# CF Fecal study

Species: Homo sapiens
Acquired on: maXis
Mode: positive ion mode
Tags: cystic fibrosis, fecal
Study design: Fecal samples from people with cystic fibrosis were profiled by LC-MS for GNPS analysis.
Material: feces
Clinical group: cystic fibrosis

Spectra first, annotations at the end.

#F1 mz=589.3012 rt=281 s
589.3011 / 10000 C33H41N4O6+ precursor
587.2829 / 2759
466.2312 / 1256 C26H32N3O5+
465.2205 / 2964
464.2177 / 4336 C26H30N3O5+
406.2126 / 2136 C24H28N3O3+
348.2067 / 2294 C22H26N3O+
346.1906 / 3440 C22H24N3O+
333.1844 / 1060 C23H25O2+
299.1376 / 1020 C17H19N2O3+
#F2 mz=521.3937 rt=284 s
521.3947 / 10000 C30H53N2O5+ precursor
504.3828 / 703
503.3808 / 1418 C30H51N2O4+ (H2O lost)
485.3709 / 1074 C30H49N2O3+ (2 H2O lost)
254.2013 / 752 C19H26+•
177.1296 / 617
130.0869 / 1320 C6H12NO2+
129.1021 / 1100 C6H13N2O+
121.1035 / 680
105.0691 / 600 C8H9+
#F3 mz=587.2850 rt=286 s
587.2849 / 10000
464.2108 / 1355
463.2025 / 1913 C30H27N2O3+
462.2034 / 4475
404.1962 / 2050 C24H26N3O3+
373.2738 / 1862
360.2086 / 1492 C25H28O2+•
355.2653 / 1523
344.1746 / 1083 C22H22N3O+
297.1237 / 1148 C17H17N2O3+
#F4 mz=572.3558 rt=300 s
554.3452 / 1653
536.3362 / 5703 C33H46NO5+ (2 H2O lost)
519.3306 / 2473
518.3248 / 10000 C33H44NO4+ (3 H2O lost)
338.2521 / 1794 C16H36NO6+
337.2534 / 2947 C24H33O+
319.2414 / 2061 C24H31+
182.0811 / 4670 C9H12NO3+
165.0533 / 1859
136.0761 / 3176 C8H10NO+
#F5 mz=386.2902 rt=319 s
386.2900 / 10000 C21H40NO5+ precursor
371.2710 / 337
327.2174 / 372 C18H31O5+ (C3H9N lost)
241.1779 / 439
183.1738 / 1050 C12H23O+
161.1328 / 301 C12H17+
144.1059 / 315
123.1186 / 580
109.1002 / 567 C8H13+
95.0863 / 780 C7H11+
#F6 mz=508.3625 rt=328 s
490.3521 / 2152 C29H48NO5+ (H2O lost)
473.3463 / 2512
472.3415 / 10000 C29H46NO4+ (2 H2O lost)
455.3333 / 3716
454.3319 / 9839 C29H44NO3+ (3 H2O lost)
379.2989 / 2949 C27H39O+
253.1959 / 1970 C19H25+
159.1169 / 1793 C12H15+
157.1016 / 1908 C12H13+
145.1013 / 1562 C11H13+
#F7 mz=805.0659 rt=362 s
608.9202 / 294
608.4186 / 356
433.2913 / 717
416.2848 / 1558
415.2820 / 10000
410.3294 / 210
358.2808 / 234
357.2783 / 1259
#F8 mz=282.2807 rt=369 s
282.2787 / 10000 C18H36NO+ precursor
266.2679 / 124
265.2724 / 133
264.2693 / 416 C18H34N+ (H2O lost)
253.2678 / 254
252.2689 / 1011 C17H34N+ (CH2O lost)
230.9160 / 191
211.2061 / 193 C14H27O+ (C4H9N lost)
95.0853 / 186 C7H11+
#F9 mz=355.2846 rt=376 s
337.2727 / 6328 C21H37O3+ (H2O lost)
263.2361 / 10000 C18H31O+ (C3H8O3 lost)
245.2254 / 6992 C18H29+
161.1327 / 2017 C12H17+
147.1164 / 1884 C11H15+
135.1166 / 1803 C10H15+
121.1015 / 1926 C9H13+
109.1000 / 2194 C8H13+
107.0847 / 1547 C8H11+
95.0853 / 2034 C7H11+
#F10 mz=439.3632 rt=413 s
439.3632 / 10000 C24H47N4O3+ precursor
422.3348 / 753 C24H44N3O3+ (NH3 lost)
380.3148 / 850 C23H42NO3+ (CH5N3 lost)
175.1196 / 1096 C6H15N4O2+
158.0915 / 1573 C6H12N3O2+
149.1316 / 731 C11H17+
135.1131 / 753 C5H15N2O2+
116.0718 / 1283
115.0857 / 686 C5H11N2O+
112.0871 / 716 C5H10N3+
#F11 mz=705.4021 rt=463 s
705.4036 / 10000 C33H62NaO14+ precursor
545.3494 / 161
544.3525 / 743
543.3484 / 1353 C27H52NaO9+
347.0980 / 478 C14H19O10+
184.0729 / 325 C9H12O4+•
97.1023 / 205
#F12 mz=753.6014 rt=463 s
360.2975 / 2651
359.2949 / 10000 C24H39O2+
341.2834 / 1053 C24H37O+
323.2726 / 469 C24H35+
217.1939 / 428 C16H25+
209.1533 / 455 C13H21O2+
195.1376 / 540 C12H19O2+
163.1475 / 606 C12H19+
149.1322 / 779 C11H17+
135.1167 / 790 C10H15+
#F13 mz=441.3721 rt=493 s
441.3722 / 10000 C30H49O2+ precursor
423.3616 / 9580 C30H47O+ (H2O lost)
221.1901 / 3953 C15H25O+
215.1816 / 4468
203.1804 / 4851
175.1474 / 3926 C13H19+
163.1485 / 5425 C12H19+
161.1305 / 4011
149.1316 / 4033 C11H17+
135.1162 / 3926 C10H15+
#F14 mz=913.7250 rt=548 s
457.3676 / 1011 C30H49O3+
440.3601 / 3467
439.3567 / 10000 C30H47O2+
411.3610 / 3699 C29H47O+
393.3490 / 1042 C29H45+
249.1857 / 2200 C16H25O2+
235.1666 / 807
203.1804 / 3672
191.1801 / 5156 C14H23+
163.1470 / 1790 C12H19+
#F15 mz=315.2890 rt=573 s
298.2820 / 1206
297.2791 / 5278 C19H37O2+ (H2O lost)
266.2555 / 1967
265.2520 / 10000 C18H33O+ (CH6O2 lost)
248.2454 / 1300
247.2432 / 5757
163.1475 / 967 C12H19+
149.1328 / 1279 C11H17+
135.1155 / 918
121.1011 / 1906 C9H13+
#F16 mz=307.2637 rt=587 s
307.2622 / 10000 C20H35O2+ precursor
289.2535 / 1290 C20H33O+ (H2O lost)
251.1976 / 1428
223.1706 / 1350
209.1533 / 2079 C13H21O2+ (C7H14 lost)
165.1642 / 1737 C12H21+
135.1165 / 1378 C10H15+
109.1001 / 2200 C8H13+
107.0822 / 1516
95.0848 / 1433 C7H11+
#F17 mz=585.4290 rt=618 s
585.4304 / 4624 C40H57O3+ precursor
221.1543 / 1906 C14H21O2+
197.1320 / 2046 C15H17+
171.1152 / 2010
159.1167 / 2510 C12H15+
157.1037 / 1606
145.1016 / 3293 C11H13+
133.1025 / 1981
119.0854 / 2174 C9H11+
109.1011 / 10000 C8H13+
#F18 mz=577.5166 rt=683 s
298.2806 / 2844
297.2785 / 10000 C19H37O2+
265.2528 / 4932 C18H33O+
263.2368 / 1293 C18H31O+
247.2409 / 2303 C18H31+
163.1484 / 1263 C12H19+
149.1325 / 2561 C11H17+
139.1107 / 858 C9H15O+
135.1163 / 1407 C10H15+
95.0866 / 1213
#F19 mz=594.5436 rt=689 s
298.2811 / 1588
297.2789 / 10000 C19H37O2+
266.2550 / 626
265.2525 / 1825 C18H33O+
263.2362 / 721 C18H31O+
247.2410 / 1261 C18H31+
245.2269 / 531 C18H29+
149.1335 / 647
135.1164 / 702 C10H15+
111.1196 / 605
#F20 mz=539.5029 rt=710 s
504.4857 / 2173
503.4826 / 1610 C34H63O2+ (2 H2O lost)
283.2635 / 5723 C18H35O2+
266.2585 / 2642
265.2516 / 10000 C18H33O+
257.2473 / 4495 C16H33O2+
247.2416 / 2778 C18H31+
239.2362 / 2927 C16H31O+
137.1310 / 1913
136.1203 / 1394
#F21 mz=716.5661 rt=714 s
699.5547 / 2277
698.5563 / 5054 C40H76NO8+ (H2O lost)
537.5026 / 1318
536.5029 / 3735 C34H66NO3+
518.4915 / 1111 C34H64NO2+
414.2952 / 886
282.2807 / 1014
265.2724 / 2496
264.2688 / 10000 C18H34N+
252.2683 / 3394 C17H34N+
#F22 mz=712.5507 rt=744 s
710.5299 / 1288
454.2942 / 711 C28H40NO4+
415.3041 / 2607
414.3008 / 10000 C26H40NO3+
339.2693 / 1813 C24H35O+
321.2574 / 828 C24H33+
229.1586 / 759 C16H21O+
215.1794 / 663 C16H23+
201.1642 / 648 C15H21+
158.0812 / 970 C7H12NO3+
#F23 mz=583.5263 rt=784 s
547.5093 / 1180 C36H67O3+ (2 H2O lost)
284.2646 / 2108
283.2630 / 10000 C18H35O2+
266.2567 / 1515
265.2521 / 5967 C18H33O+
247.2437 / 1315
177.1654 / 938
143.1071 / 948 C8H15O2+
135.1164 / 944 C10H15+
109.1005 / 1505 C8H13+
#F24 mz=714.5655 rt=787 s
432.3129 / 698
416.3071 / 881
415.3038 / 3130
414.3001 / 10000 C26H40NO3+
339.2672 / 1675 C24H35O+
321.2574 / 715 C24H33+
229.1578 / 546 C16H21O+
189.1290 / 513
158.0820 / 498
135.1155 / 538

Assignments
F1 (589.3012): C33H41N4O6+; most likely C33H40N4O6 as [M+H]+. No structure assigned.
Candidates for C33H40N4O6 [M+H]+, with the chance of each: CC=C1C(=Cc2[nH]c(C=C3N=C(CC4NC(=O)C(CC)=C4C)C(C)=C3CCC(=O)O)c(CCC(=O)O)c2C)NC(=O)C1C (in silico): 11%; not listed: 89%
F2 (521.3937): Composition C30H53N2O5+; not identified further. Class: Steroids and steroid derivatives.
Candidates for C30H52N2O5 [M+H]+, with the chance of each: Lys-CDCA, CC(CCC(=O)NC(CCCCN)C(=O)O)C1CCC2C3C(O)CC4CC(O)CCC4(C)C3CCC12C: 15%; CC(CCC(=O)NCCCCCC(=O)NO)C1CCC2C3C(O)CC4CC(O)CCC4(C)C3CCC12C: 14%; CC(CCC(=O)NCCCCC(N)C(=O)O)C1CCC2C3CC(O)C4CC(O)CCC4(C)C3CCC12C (in silico): 3%; not listed: 68%
F3 (587.2850): C33H39N4O6+; most likely C33H38N4O6 as [M+H]+. No structure assigned. Class: Tetrapyrroles and derivatives.
Candidates for C33H38N4O6 [M+H]+, with the chance of each: C=CC1=C(C)C(Cc2[nH]c(C=c3[nH]c(=CC4=NC(=O)C(C)C4=CC)c(C)c3CCC(=O)O)c(CCC(=O)O)c2C)NC1=O: 30%; not listed: 70%
F4 (572.3558): [M+H]+ of C33H49NO7. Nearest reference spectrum Tyr-CA, CC(CCC(=O)NC(Cc1ccc(O)cc1)C(=O)O)C1CCC2C3C(O)CC4CC(O)CCC4(C)C3CC(O)C12C; the fit is partial, so an isomer is as likely.
F5 (386.2902): Composition C21H40NO5+; not identified further.
F6 (508.3625): C29H50NO6+; most likely C29H49NO6 as [M+H]+. No structure assigned.
F7 (805.0659): Not annotated.
F8 (282.2807): Composition C18H36NO+; not identified further.
F9 (355.2846): Composition C21H39O4+; not identified further. Class: Fatty Acyls.
F10 (439.3632): C24H47N4O3+; most likely C24H46N4O3 as [M+H]+. No structure assigned. Class: Carboxylic acids and derivatives.
F11 (705.4021): C33H62NaO14+; most likely C33H62O14 as [M+Na]+. No structure assigned. Class: Glycerolipids.
F12 (753.6014): Composition C48H81O6+; not identified further. Class: Steroids and steroid derivatives.
F13 (441.3721): Composition C30H49O2+; not identified further. Class: Prenol lipids.
F14 (913.7250): Composition C60H97O6+; not identified further.
F15 (315.2890): Composition C19H39O3+; not identified further. Another ion of the same compound would help confirm this.
F16 (307.2637): Composition C20H35O2+; not identified further.
F17 (585.4290): C40H57O3+; most likely C40H56O3 as [M+H]+. No structure assigned.
Candidates for C40H56O3 [M+H]+, with the chance of each: Antheraxanthin, CC(C=CC=C(C)C=CC1=C(C)CC(O)CC1(C)C)=CC=CC=C(C)C=CC=C(C)C=CC12OC1(C)CC(O)CC2(C)C: 24%; capsanthin, CC(C=CC=C(C)C=CC(=O)C1(C)CC(O)CC1(C)C)=CC=CC=C(C)C=CC=C(C)C=CC1=C(C)CC(O)CC1(C)C: 21%; CC(=O)CCCC(C)(C)C(=O)C=CC(C)=CC=CC(C)=CC=CC=C(C)C=CC=C(C)C=CC12OC1(C)CCCC2(C)C: 4%; not listed: 51%
F18 (577.5166): Composition C37H69O4+; not identified further. Class: Fatty Acyls.
F19 (594.5436): C37H72NO4+; most likely C37H68O4 as [M+NH4]+. No structure assigned. Class: Fatty Acyls.
Candidates for C37H68O4 [M+NH4]+, with the chance of each: methyl (Z,12R)-12-[(Z)-octadec-9-enoyl]oxyoctadec-9-enoate, CCCCCCCCC=CCCCCCCCC(=O)OC(CC=CCCCCCCCC(=O)OC)CCCCCC: 25%; 9-[(9Z,12Z)-octadeca-9,12-dienoyl]oxynonadecanoic acid, CCCCCC=CCC=CCCCCCCCC(=O)OC(CCCCCCCCCC)CCCCCCCC(=O)O: 8%; not listed: 67%
F20 (539.5029): Composition C34H67O4+; not identified further.
F21 (716.5661): [M+H]+ of C40H77NO9. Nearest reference: HexCer 34:1;O3; the fit is partial. Only the total of carbons and double bonds is known. Belongs to hexosylceramide.
F22 (712.5507): C44H74NO6+; most likely C44H73NO6 as [M+H]+. No structure assigned. Class: Steroids and steroid derivatives.
Candidates for C44H73NO6 [M+H]+, with the chance of each: CCCCCC=CCC=CCCCCCCCC(=O)OC1CCC2(C)C(CCC3C2CC(O)C2(C)C(C(C)CCC(=O)NCC(=O)O)CCC32)C1: 58%; not listed: 42%
F23 (583.5263): C36H71O5+; most likely C36H70O5 as [M+H]+. No structure assigned.
Candidates for C36H70O5 [M+H]+, with the chance of each: 12-(12-hydroxyoctadecanoyloxy)octadecanoic acid, CCCCCCC(O)CCCCCCCCCCC(=O)OC(CCCCCC)CCCCCCCCCCC(=O)O: 13%; 12-(7-hydroxyoctadecanoyloxy)octadecanoic acid, CCCCCCCCCCCC(O)CCCCCC(=O)OC(CCCCCC)CCCCCCCCCCC(=O)O: 6%; not listed: 81%
F24 (714.5655): C44H76NO6+; most likely C44H75NO6 as [M+H]+. No structure assigned. Class: Steroids and steroid derivatives.
Candidates for C44H75NO6 [M+H]+, with the chance of each: CCCCCCCCC=CCCCCCCCC(=O)OC1CCC2(C)C(CCC3C2CC(O)C2(C)C(C(C)CCC(=O)NCC(=O)O)CCC32)C1 (in silico): 10%; CCCCCCCCC=CCCCCCCCC(=O)OC1CC2C(CCC3CC(O)CCC32C)C2CCC(C(C)CCC(=O)NCC(=O)O)C12C (in silico): 3%; not listed: 87%
